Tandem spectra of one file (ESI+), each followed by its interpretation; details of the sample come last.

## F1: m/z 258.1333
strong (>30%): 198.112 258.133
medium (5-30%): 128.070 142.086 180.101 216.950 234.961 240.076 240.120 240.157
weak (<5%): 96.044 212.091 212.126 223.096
Ion formula C12H20NO5+; adduct and structure open. tR 56 s.
Chance of each structure for C12H19NO5 [M+H]+: 0.14 CC(=O)OCC1C(OC(C)=O)CN2CCC(O)C12; 0.05 CC(=O)OC1CN2CCCC2C(OC(C)=O)C1O; 0.81 not listed
Peak assignments: 258.133 C12H20NO5+ precursor; 223.096 C12H15O4+ (H2O + NH3 lost); 212.091 C10H14NO4+ (C2H6O lost); 198.112 C10H16NO3+ (C2H4O2 lost); 180.101 C10H14NO2+ (C2H6O3 lost); 142.086 C7H12NO2+; 128.070 C6H10NO2+; 96.044 C5H6NO+

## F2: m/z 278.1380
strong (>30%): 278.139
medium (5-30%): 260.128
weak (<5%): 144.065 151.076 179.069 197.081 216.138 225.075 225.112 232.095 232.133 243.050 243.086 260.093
Ion formula C15H20NO4+; adduct and structure open. tR 77 s.
Peak assignments: 278.139 C15H20NO4+ precursor; 260.128 C15H18NO3+ (H2O lost); 232.133 C14H18NO2+ (CH2O2 lost); 225.112 C12H17O4+ (C3H3N lost); 216.138 C14H18NO+ (CH2O3 lost); 197.081 C10H13O4+ (C5H7N lost); 151.076 C9H11O2+; 144.065 C6H10NO3+

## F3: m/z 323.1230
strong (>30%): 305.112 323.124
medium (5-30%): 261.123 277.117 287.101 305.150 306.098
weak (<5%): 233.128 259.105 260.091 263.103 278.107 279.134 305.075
Ion formula C15H19N2O6+; adduct and structure open. tR 71 s.
Peak assignments: 323.124 C15H19N2O6+ precursor; 305.112 C15H17N2O5+ (H2O lost); 279.134 C14H19N2O4+ (CO2 lost); 277.117 C14H17N2O4+ (CH2O2 lost); 263.103 C13H15N2O4+ (C2H4O2 lost); 261.123 C14H17N2O3+ (CH2O3 lost); 260.091 C14H14NO4+ (CH5NO2 lost); 259.105 C11H17NO6+•; 233.128 C13H17N2O2+ (C2H2O4 lost)

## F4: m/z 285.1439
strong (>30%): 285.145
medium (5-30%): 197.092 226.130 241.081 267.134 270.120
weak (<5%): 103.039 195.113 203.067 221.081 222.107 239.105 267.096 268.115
C13H21N2O5+; most likely C13H20N2O5 as [M+H]+. No structure assigned. Class: Carboxylic acids and derivatives. tR 75 s.
Chance of each structure for C13H20N2O5 [M+H]+: 0.31 Palythene, CC=CNC1=C(OC)C(=NCC(=O)O)CC(O)(CO)C1; 0.69 not listed
Peak assignments: 285.145 C13H21N2O5+ precursor; 270.120 C12H18N2O5+•; 267.134 C13H19N2O4+ (H2O lost); 241.081 C10H13N2O5+ (C3H8 lost); 226.130 C11H18N2O3+•; 221.081 C12H13O4+ (CH8N2O lost); 197.092 C9H13N2O3+ (C4H8O2 lost); 195.113 C10H15N2O2+ (C3H6O3 lost); 103.039 C4H7O3+

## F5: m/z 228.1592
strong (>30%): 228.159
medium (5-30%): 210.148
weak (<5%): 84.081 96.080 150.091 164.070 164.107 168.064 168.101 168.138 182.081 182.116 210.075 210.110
Ion formula C12H22NO3+; adduct and structure open. tR 64 s.
Peak assignments: 228.159 C12H22NO3+ precursor; 210.148 C12H20NO2+ (H2O lost); 182.116 C10H16NO2+ (C2H6O lost); 168.138 C10H18NO+ (C2H4O2 lost); 168.101 C9H14NO2+ (C3H8O lost); 164.107 C10H14NO+ (C2H8O2 lost); 150.091 C9H12NO+ (C3H10O2 lost); 96.080 C6H10N+; 84.081 C5H10N+
